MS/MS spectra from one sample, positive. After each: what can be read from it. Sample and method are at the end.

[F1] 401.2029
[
70.065 = 18 [C4H8N+];
72.081 = 5 [C4H10N+];
84.081 = 10 [C5H10N+];
86.097 = 100 [C5H12N+];
87.100 = 5;
116.071 = 72 [C5H10NO2+];
117.074 = 3;
129.055 = 4;
141.067 = 3;
147.065 = 3;
173.056 = 9 [C6H9N2O4+];
193.865 = 3;
201.113 = 5 [C10H17O4+];
203.235 = 3;
258.145 = 10 [C11H20N3O4+ (loss of C6H9NO3)];
280.339 = 4;
286.140 = 8 [C12H20N3O5+ (loss of C5H9NO2)];
294.091 = 3
]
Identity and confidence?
Likely formula C17H28N4O7 ([M+H]+, ion C17H29N4O7+). Confidence 0.98. It comes off at 133 s.

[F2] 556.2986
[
70.065 = 46 [C4H8N+];
72.081 = 25 [C4H10N+];
74.060 = 12 [C3H8NO+];
84.081 = 4 [C5H10N+];
86.097 = 4 [C5H12N+];
116.071 = 24 [C5H10NO2+];
209.092 = 13 [C10H13N2O3+];
209.154 = 11 [C13H21O2+];
213.124 = 100 [C10H17N2O3+];
214.127 = 6;
227.102 = 11 [C10H15N2O4+];
326.170 = 5 [C15H24N3O5+]
]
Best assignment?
Likely formula C25H41N5O9 ([M+H]+, ion C25H42N5O9+). Likely class: Polypeptides. Confidence 0.97. It comes off at 134 s.
Ranked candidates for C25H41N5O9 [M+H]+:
- CC(=O)NC(C(=O)NC(C(=O)NC(C(=O)N1CCCC1C(=O)N1CCCC1C(=O)O)C(C)C)C(C)O)C(C)O (in silico) (20%)
- none of these (80%)

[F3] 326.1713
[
70.065 = 21 [C4H8N+];
72.081 = 8 [C4H10N+];
84.081 = 15 [C5H10N+];
86.097 = 8 [C5H12N+];
89.060 = 3;
116.071 = 100 [C5H10NO2+];
117.074 = 4;
130.087 = 9 [C6H12NO2+ (loss of C9H12N2O3)];
155.118 = 8 [C8H15N2O+ (loss of C7H9NO4)];
156.081 = 8 [C11H10N+ (loss of C4H14N2O5)];
183.113 = 24 [C9H15N2O2+ (loss of C6H9NO3)];
184.117 = 4
]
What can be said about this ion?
Ion formula C15H24N3O5+; adduct and structure open. Likely class: Carboxylic acids and derivatives. Confidence 0.97. It comes off at 137 s.
Ranked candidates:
- Glu-Val-Pro, CC(C)C(NC(=O)C(N)CCC(=O)O)C(=O)N1CCCC1C(=O)O as [M+H-H2O]+ (10%)
- CC(C)C(NC(=O)C1CCC(=O)N1)C(=O)N1CCCC1C(=O)O as [M+H]+ (in silico) (7%)
- none of these (83%)

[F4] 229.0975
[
54.056 = 3;
59.925 = 3;
64.882 = 3;
70.066 = 5 [C4H8N+ (loss of C9H5NO2)];
77.005 = 3;
84.081 = 5;
86.096 = 7;
97.065 = 5 [C6H9O+ (loss of C7H4N2O)];
100.112 = 4;
107.086 = 6;
109.065 = 4 [C7H9O+ (loss of C6H4N2O)];
123.081 = 9;
130.065 = 4 [C9H8N+ (loss of C4H5NO2)];
130.976 = 3;
131.070 = 3;
153.091 = 9;
158.097 = 27 [C11H12N+ (loss of C2HNO2)];
177.092 = 5;
183.092 = 73 [C12H11N2+ (loss of CH2O2)];
184.096 = 8;
188.071 = 10 [C11H10NO2+ (loss of C2H3N)];
213.112 = 6;
229.097 = 100 [C13H13N2O2+ (precursor)]
]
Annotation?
Ion formula C13H13N2O2+; adduct and structure open. Confidence 0.99. It comes off at 139 s.
Ranked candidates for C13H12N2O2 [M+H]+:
- CC1=NC(C(=O)O)Cc2c1[nH]c1ccccc21 (8%)
- 2-(ethynylamino)-3-(1H-indol-3-yl)propanoic acid, C#CNC(Cc1c[nH]c2ccccc12)C(=O)O (3%)
- none of these (89%)

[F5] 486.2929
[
70.065 = 55 [C4H8N+];
72.081 = 9 [C4H10N+];
84.081 = 8 [C5H10N+];
85.029 = 5 [C4H5O2+];
86.097 = 22 [C5H12N+];
91.890 = 4;
101.096 = 3;
110.072 = 4;
116.071 = 6 [C5H10NO2+];
127.039 = 3;
130.066 = 4;
136.076 = 4;
150.867 = 3;
157.097 = 14 [C7H13N2O2+];
157.134 = 10 [C8H17N2O+];
164.188 = 3;
167.119 = 3;
169.133 = 3;
185.092 = 18 [C8H13N2O3+];
185.129 = 12 [C9H17N2O2+];
213.123 = 3;
215.139 = 100 [C10H19N2O3+];
216.142 = 8;
227.833 = 3;
256.166 = 4;
272.161 = 4 [C12H22N3O4+];
284.161 = 10 [C13H22N3O4+];
302.171 = 19 [C13H24N3O5+ (loss of C9H16N2O2)];
303.175 = 5;
303.724 = 3
]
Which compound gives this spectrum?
Likely formula C22H39N5O7 ([M+H]+, ion C22H40N5O7+). Likely class: Polypeptides. Confidence 0.98. It comes off at 141 s.
Ranked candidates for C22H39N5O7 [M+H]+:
- CC(C)CC(NC(=O)C(C)N)C(=O)NC(CO)C(=O)N1CCCC1C(=O)NC(C(=O)O)C(C)C (in silico) (6%)
- CC(C)CC(N)C(=O)NC(C)C(=O)NC(CO)C(=O)N1CCCC1C(=O)NC(C(=O)O)C(C)C (in silico) (6%)
- none of these (88%)

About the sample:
Source: Mus musculus
Acquired on: Q Exactive
Study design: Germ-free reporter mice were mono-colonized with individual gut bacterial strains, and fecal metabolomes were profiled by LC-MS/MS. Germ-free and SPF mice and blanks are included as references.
This injection: treatment: mono-colonized with Prevotella disiens; material: feces
Study: Mono-Colonized GF Reporter Mice
Tags: Germ-free, Mouse
Accession: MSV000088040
